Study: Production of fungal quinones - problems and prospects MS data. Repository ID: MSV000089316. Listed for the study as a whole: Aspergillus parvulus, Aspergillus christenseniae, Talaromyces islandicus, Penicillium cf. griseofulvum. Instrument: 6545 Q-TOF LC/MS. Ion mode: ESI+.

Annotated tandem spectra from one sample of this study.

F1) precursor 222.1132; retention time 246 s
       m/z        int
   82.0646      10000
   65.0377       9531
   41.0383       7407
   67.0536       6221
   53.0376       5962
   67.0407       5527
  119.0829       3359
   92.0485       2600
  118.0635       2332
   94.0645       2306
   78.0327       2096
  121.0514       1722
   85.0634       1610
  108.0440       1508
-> C12H16NO3+; most likely C12H15NO3 as [M+H]+. No structure assigned.
Fragment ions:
121.0514 = C7H7NO+•
118.0635 = C8H8N+
108.0440 = C6H6NO+
94.0645 = C6H8N+
92.0485 = C6H6N+
85.0634 = C5H9O+
82.0646 = C5H8N+
78.0327 = C5H4N+
67.0536 = C5H7+
65.0377 = C5H5+
53.0376 = C4H5+
41.0383 = C3H5+

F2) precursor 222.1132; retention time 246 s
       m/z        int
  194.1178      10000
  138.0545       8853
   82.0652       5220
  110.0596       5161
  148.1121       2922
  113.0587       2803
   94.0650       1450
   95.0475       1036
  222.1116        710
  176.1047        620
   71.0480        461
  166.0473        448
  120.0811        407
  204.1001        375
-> C12H16NO3+; most likely C12H15NO3 as [M+H]+. No structure assigned.
Fragment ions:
222.1116 = C12H16NO3+ precursor
194.1178 = C11H16NO2+ (loss of CO)
148.1121 = C10H14N+ (loss of C2H2O3)
138.0545 = C7H8NO2+ (loss of C5H8O)
120.0811 = C8H10N+
113.0587 = C6H9O2+
110.0596 = C6H8NO+
94.0650 = C6H8N+
82.0652 = C5H8N+
71.0480 = C4H7O+

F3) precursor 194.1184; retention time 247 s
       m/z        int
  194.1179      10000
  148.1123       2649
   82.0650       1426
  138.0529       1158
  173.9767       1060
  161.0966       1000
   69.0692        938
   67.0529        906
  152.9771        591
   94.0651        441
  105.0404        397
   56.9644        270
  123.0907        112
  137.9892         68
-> The ion is C11H16NO2+. May be an in-source fragment.
Fragment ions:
194.1179 = C11H16NO2+ precursor
148.1123 = C10H14N+ (loss of CH2O2)
94.0651 = C6H8N+
82.0650 = C5H8N+
69.0692 = C5H9+
67.0529 = C5H7+

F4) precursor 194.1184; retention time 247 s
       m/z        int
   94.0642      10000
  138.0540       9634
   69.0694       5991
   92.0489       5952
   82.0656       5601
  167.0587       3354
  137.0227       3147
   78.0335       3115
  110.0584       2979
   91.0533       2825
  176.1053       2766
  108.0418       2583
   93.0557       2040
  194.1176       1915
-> The ion is C11H16NO2+. Likely class: Pyrroles.
Fragment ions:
194.1176 = C11H16NO2+ precursor
176.1053 = C11H14NO+ (loss of H2O)
138.0540 = C7H8NO2+ (loss of C4H8)
94.0642 = C6H8N+
92.0489 = C6H6N+
91.0533 = C7H7+
82.0656 = C5H8N+
78.0335 = C5H4N+
69.0694 = C5H9+

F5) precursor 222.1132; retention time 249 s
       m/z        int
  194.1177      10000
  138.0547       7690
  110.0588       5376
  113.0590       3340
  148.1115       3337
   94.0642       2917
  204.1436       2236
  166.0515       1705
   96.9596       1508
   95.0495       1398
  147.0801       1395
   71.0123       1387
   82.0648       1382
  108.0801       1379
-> C12H16NO3+; most likely C12H15NO3 as [M+H]+. No structure assigned.
Fragment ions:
194.1177 = C11H16NO2+ (loss of CO)
148.1115 = C10H14N+ (loss of C2H2O3)
147.0801 = C10H11O+ (loss of C2H5NO2)
138.0547 = C7H8NO2+ (loss of C5H8O)
113.0590 = C6H9O2+
110.0588 = C6H8NO+
108.0801 = C7H10N+
95.0495 = C6H7O+
94.0642 = C6H8N+
82.0648 = C5H8N+
71.0123 = C3H3O2+
Candidates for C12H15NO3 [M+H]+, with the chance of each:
CCC(C)C1C(=O)OCc2ccc(C=O)n21 0.42
Cc1ccc(C=O)n1C1C(=O)OC(C)C1C (in silico) 0.03
none of these 0.55

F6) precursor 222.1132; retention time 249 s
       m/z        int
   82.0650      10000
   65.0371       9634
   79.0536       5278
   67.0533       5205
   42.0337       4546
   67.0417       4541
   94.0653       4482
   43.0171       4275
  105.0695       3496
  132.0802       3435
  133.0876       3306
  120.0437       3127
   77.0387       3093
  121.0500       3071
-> C12H16NO3+; most likely C12H15NO3 as [M+H]+. No structure assigned.
Fragment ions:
132.0802 = C9H10N+ (loss of C3H6O3)
120.0437 = C7H6NO+
105.0695 = C8H9+
94.0653 = C6H8N+
82.0650 = C5H8N+
79.0536 = C6H7+
77.0387 = C6H5+
67.0533 = C5H7+
43.0171 = C2H3O+
42.0337 = C2H4N+
Candidates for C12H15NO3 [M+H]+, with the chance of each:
Metaxalone, Cc1cc(C)cc(OCC2CN=C(O)O2)c1 0.19
Cc1c(C(=O)O)[nH]c2c1C(=O)CC(C)(C)C2 0.05
CC(C)=Cc1noc2c1C(=O)OC(C)(C)C2 0.04
none of these 0.72

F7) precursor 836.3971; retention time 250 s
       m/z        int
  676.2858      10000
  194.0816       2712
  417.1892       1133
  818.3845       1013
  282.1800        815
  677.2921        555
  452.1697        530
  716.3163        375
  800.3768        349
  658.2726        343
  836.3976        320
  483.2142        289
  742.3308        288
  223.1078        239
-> No confident match or formula.

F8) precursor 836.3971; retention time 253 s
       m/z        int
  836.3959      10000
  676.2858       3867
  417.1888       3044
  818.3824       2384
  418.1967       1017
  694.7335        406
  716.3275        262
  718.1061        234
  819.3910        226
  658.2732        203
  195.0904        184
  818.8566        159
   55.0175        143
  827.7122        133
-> No annotation.

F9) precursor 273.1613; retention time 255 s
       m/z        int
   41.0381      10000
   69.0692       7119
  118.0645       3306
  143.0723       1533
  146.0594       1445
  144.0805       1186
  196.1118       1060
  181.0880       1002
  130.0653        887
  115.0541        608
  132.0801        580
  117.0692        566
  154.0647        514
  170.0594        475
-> The ion is C16H21N2O2+.
Fragment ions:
196.1118 = C14H14N+ (loss of C2H7NO2)
181.0880 = C13H11N+•
170.0594 = C11H8NO+
154.0647 = C11H8N+
146.0594 = C9H8NO+
144.0805 = C10H10N+
143.0723 = C10H9N+•
132.0801 = C9H10N+
130.0653 = C9H8N+
118.0645 = C8H8N+
117.0692 = C9H9+
115.0541 = C9H7+
69.0692 = C5H9+
41.0381 = C3H5+
Candidates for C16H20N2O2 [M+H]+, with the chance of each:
2-amino-3-[1-(3-methylbut-2-enyl)indol-3-yl]propanoic acid, CC(C)=CCn1cc(CC(N)C(=O)O)c2ccccc21 0.04
R-n-dmat, C=CC(C)(C)n1cc(CC(N)C(=O)O)c2ccccc21 0.04
CC(C)=CCc1cccc2[nH]cc(CC(N)C(=O)O)c12 0.04
none of these 0.88

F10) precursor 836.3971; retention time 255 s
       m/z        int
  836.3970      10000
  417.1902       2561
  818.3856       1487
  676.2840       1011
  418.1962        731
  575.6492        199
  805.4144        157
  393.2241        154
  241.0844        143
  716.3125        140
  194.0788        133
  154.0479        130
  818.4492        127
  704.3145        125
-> Unassigned.

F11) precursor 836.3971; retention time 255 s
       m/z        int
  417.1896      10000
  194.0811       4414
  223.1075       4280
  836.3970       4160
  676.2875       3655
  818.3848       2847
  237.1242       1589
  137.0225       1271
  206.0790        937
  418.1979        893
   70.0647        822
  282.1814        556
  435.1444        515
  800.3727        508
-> Unknown.

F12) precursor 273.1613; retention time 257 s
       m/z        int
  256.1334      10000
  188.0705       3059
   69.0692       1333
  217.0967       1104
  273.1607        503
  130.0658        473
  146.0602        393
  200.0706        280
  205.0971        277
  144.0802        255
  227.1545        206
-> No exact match. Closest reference: Tryptophan butyl ester, CCCCOC(=O)C(N)Cc1c[nH]c2ccccc12 ([M+H]+ 261.1598), shifted by +12.0000 (+C). Likely C16H20N2O2, observed as [M+H]+. The formula is firmer than the structure.
Fragment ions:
273.1607 = C16H21N2O2+ precursor
256.1334 = C16H18NO2+ (loss of NH3)
200.0706 = C12H10NO2+ (loss of C4H11N)
188.0705 = C11H10NO2+ (loss of C5H11N)
146.0602 = C9H8NO+
144.0802 = C10H10N+
130.0658 = C9H8N+
69.0692 = C5H9+
